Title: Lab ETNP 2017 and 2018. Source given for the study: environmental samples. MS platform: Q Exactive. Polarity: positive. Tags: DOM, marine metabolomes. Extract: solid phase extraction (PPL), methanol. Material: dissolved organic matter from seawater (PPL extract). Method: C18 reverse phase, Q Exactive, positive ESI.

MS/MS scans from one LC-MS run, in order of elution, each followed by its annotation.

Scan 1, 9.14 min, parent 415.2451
83.0856, 38 (C6H11+)
98.9841, 54 (H4O4P+)
101.0961, 51 (C6H13O+)
124.9998, 26 (C2H6O4P+)
143.0104, 100 (C2H8O5P+)
197.0574, 18 (C6H14O5P+)
199.0729, 97 (C6H16O5P+)
243.0993, 93 (C8H20O6P+)
297.1464, 51 (C12H26O6P+)
299.1619, 28 (C12H28O6P+)
Assignment: Level 3: C18H39O8P | [M+H]+ | CCCCOCCOP(=O)(OCCOCCCC)OCCOCCC(C)O or isomer

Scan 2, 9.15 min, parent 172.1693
83.0856, 1 (C6H11+ (loss of C4H11NO))
88.0757, 19 (C4H10NO+ (loss of C6H12))
95.0855, 1 (C7H11+ (loss of C3H11NO))
102.0913, 11 (C5H12NO+ (loss of C5H10))
109.1012, 4 (C8H13+ (loss of C2H9NO))
116.1070, 4 (C6H14NO+ (loss of C4H8))
130.0099, 3
130.9665, 1
148.9768, 3
172.1695, 100 (C10H22NO+ (precursor))
Assignment: Likely formula C10H21NO ([M+H]+, ion C10H22NO+).
Possible structures for C10H21NO [M+H]+ (probability): Decanamide, CCCCCCCCCC(N)=O (0.20); other (0.80)

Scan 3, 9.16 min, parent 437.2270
119.0858, 3 (C9H11+)
123.0807, 5 (C8H11O+)
139.0748, 3 (C8H11O2+)
146.9818, 11 (C2H5NaO4P+)
157.0835, 20 (C6H14NaO3+)
219.0388, 10 (C6H13NaO5P+)
221.0548, 7 (C6H15NaO5P+)
237.0494, 11 (C6H15NaO6P+)
337.1389, 25 (C12H27NaO7P+)
437.2281, 100 (C18H39NaO8P+ (precursor))
Assignment: Likely formula C18H39O8P ([M+Na]+, ion C18H39NaO8P+). Class: Organic phosphoric acids and derivatives.
Possible structures for C18H39O8P [M+Na]+ (probability): bis(2-butoxyethyl) 2-(3-hydroxybutoxy)ethyl phosphate, CCCCOCCOP(=O)(OCCOCCCC)OCCOCCC(C)O (0.09); bis(2-butoxyethyl) 2-(4-hydroxybutoxy)ethyl phosphate, CCCCOCCOP(=O)(OCCOCCCC)OCCOCCCCO (0.09); other (0.82)

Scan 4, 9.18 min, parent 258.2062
81.0700, 11 (C6H9+)
83.0856, 8 (C6H11+)
95.0854, 9 (C7H11+)
107.0854, 8 (C8H11+)
121.1010, 7 (C9H13+)
163.1480, 23 (C12H19+ (loss of C2H9NO3))
173.1324, 9 (C13H17+ (loss of CH11NO3))
180.1745, 26 (C12H22N+ (loss of C2H6O3))
181.1585, 11 (C12H21O+ (loss of C2H7NO2))
226.1800, 100 (C13H24NO2+ (loss of CH4O))
Assignment: The ion is C14H28NO3+. Class: Fatty Acyls.

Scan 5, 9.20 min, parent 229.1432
83.0493, 13 (C5H7O+)
89.0597, 49 (C4H9O2+)
95.0855, 100 (C7H11+)
99.0805, 13 (C6H11O+)
113.0960, 17 (C7H13O+)
123.0804, 69 (C8H11O+)
141.0909, 72 (C8H13O2+ (loss of C4H8O2))
183.1380, 41 (C11H19O2+ (loss of CH2O2))
197.0597, 15
229.1434, 32 (C12H21O4+ (precursor))
Assignment: Likely formula C12H20O4 ([M+H]+, ion C12H21O4+).

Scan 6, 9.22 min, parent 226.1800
81.0700, 18 (C6H9+)
83.0856, 17 (C6H11+)
91.0542, 12 (C7H7+)
95.0855, 19 (C7H11+)
97.1011, 13 (C7H13+)
107.0856, 14 (C8H11+)
121.1011, 14 (C9H13+)
163.1481, 23 (C12H19+ (loss of CH5NO2))
180.1746, 54 (C12H22N+ (loss of CH2O2))
226.1801, 100 (C13H24NO2+ (precursor))
Assignment: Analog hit: Brassylic acid | O=C(O)CCCCCCCCCCCC(=O)O | [M+H-H2O]+ | delta -0.9840 | +HN -O. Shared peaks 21, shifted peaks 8. That gives C13H24NO2+. Probably O replaced by NH (such as acid to amide); the site is not known. The formula is firmer than the structure. May be an in-source fragment of 4.

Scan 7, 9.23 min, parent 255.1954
95.0855, 34 (C7H11+)
107.0855, 53 (C8H11+)
109.1011, 85 (C8H13+)
121.1011, 51 (C9H13+)
161.1324, 32 (C12H17+ (loss of C3H10O3))
177.1637, 44 (C13H21+ (loss of C2H6O3))
179.1429, 33 (C12H19O+ (loss of C3H8O2))
191.1792, 68 (C14H23+ (loss of CH2O2 + H2O))
219.1743, 56 (C15H23O+ (loss of 2 H2O))
237.1848, 100 (C15H25O2+ (loss of H2O))
Assignment: The ion is C15H27O3+.

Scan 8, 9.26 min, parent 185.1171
79.0544, 24 (C6H7+)
81.0700, 17 (C6H9+)
83.0492, 4 (C5H7O+)
83.0856, 45 (C6H11+)
93.0698, 13 (C7H9+ (loss of C3H8O3))
97.1011, 100 (C7H13+ (loss of C3H4O3))
107.0855, 37 (C8H11+ (loss of C2H6O3))
111.0803, 5 (C7H11O+ (loss of C3H6O2))
125.0960, 50 (C8H13O+ (loss of C2H4O2))
135.0803, 9 (C9H11O+ (loss of CH6O2))
Assignment: The ion is C10H17O3+.

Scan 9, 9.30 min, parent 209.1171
84.9597, 66
95.0854, 38 (C7H11+)
107.0854, 54 (C8H11+)
113.0596, 57 (C6H9O2+ (loss of C6H8O))
121.1011, 67 (C9H13+ (loss of C3H4O3))
135.1167, 44 (C10H15+ (loss of C2H2O3))
149.0961, 40 (C10H13O+ (loss of C2H4O2))
149.1324, 49
163.1116, 70 (C11H15O+ (loss of CH2O2))
209.1172, 100 (C12H17O3+ (precursor))
Assignment: The ion is C12H17O3+.

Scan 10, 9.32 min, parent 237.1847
107.0855, 42 (C8H11+)
109.1012, 59 (C8H13+)
121.1011, 53 (C9H13+)
137.0960, 57 (C9H13O+)
151.1117, 40 (C10H15O+ (loss of C5H10O))
161.1324, 50 (C12H17+ (loss of C3H8O2))
177.1636, 43 (C13H21+ (loss of C2H4O2))
179.1429, 56 (C12H19O+ (loss of C3H6O))
219.1743, 59 (C15H23O+ (loss of H2O))
237.1848, 100 (C15H25O2+ (precursor))
Assignment: The ion is C15H25O2+. Class: Prenol lipids.

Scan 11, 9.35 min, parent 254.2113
82.0652, 5 (C5H8N+)
85.1013, 26 (C6H13+)
98.9841, 6
100.0756, 8 (C5H10NO+)
110.0600, 27 (C6H8NO+)
128.0706, 100 (C6H10NO2+)
201.1638, 2
219.1743, 3
237.1850, 2
254.2116, 84 (C15H28NO2+ (precursor))
Assignment: The ion is C15H28NO2+.

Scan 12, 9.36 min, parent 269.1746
95.0855, 67 (C7H11+)
107.0855, 49 (C8H11+)
109.1012, 100 (C8H13+)
121.1011, 48 (C9H13+)
123.1167, 54 (C9H15+)
153.0910, 49 (C9H13O2+)
163.1481, 48 (C12H19+)
209.1534, 42 (C13H21O2+ (loss of C2H4O2))
251.1650, 40 (C15H23O3+ (loss of H2O))
269.1757, 51 (C15H25O4+ (precursor))
Assignment: The ion is C15H25O4+.
